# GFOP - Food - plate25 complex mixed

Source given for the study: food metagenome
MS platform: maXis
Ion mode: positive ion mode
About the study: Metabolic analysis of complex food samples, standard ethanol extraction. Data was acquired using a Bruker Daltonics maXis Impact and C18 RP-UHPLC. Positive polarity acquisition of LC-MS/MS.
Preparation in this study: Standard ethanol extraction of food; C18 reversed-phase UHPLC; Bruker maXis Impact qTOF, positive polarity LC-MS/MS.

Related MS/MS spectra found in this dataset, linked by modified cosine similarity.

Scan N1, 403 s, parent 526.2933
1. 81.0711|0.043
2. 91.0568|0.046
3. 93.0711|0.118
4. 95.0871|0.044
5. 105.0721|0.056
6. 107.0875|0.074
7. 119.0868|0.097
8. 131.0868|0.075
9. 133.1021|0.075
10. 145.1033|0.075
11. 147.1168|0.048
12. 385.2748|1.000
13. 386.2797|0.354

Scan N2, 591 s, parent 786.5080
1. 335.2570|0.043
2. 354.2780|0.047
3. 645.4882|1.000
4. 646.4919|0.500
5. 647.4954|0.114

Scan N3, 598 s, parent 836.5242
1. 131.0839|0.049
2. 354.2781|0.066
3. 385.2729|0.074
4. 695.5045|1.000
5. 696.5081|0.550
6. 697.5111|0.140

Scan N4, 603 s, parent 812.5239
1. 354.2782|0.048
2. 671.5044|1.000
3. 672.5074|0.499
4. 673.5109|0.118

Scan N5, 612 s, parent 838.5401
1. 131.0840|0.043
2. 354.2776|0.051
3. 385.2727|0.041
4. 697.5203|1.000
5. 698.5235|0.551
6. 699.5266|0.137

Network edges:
N4 - N2: 26.0159 (+C2H2)
N5 - N2: 52.0321 (+C4H4)
N3 - N2: 50.0162 (+C4H2)
N2 - N1: 260.2147 (+C18H28O)

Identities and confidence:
N2: phosphatidylethanolamine; PE 40:9; C45H72NO8P; [M+H]+.
N4: [M+H]+ of PE 42:10, C47H74NO8P (rule-based lipid annotation).
N5: PE 44:11, C49H76NO8P, [M+H]+; phosphatidylethanolamine by its class-specific fragments.
N3: PE 44:12, C49H74NO8P, [M+H]+; phosphatidylethanolamine by its class-specific fragments.
N1: Level 3: LPE 22:6 | C27H44NO7P | [M+H]+. The chain is known only by its carbons and double bonds.
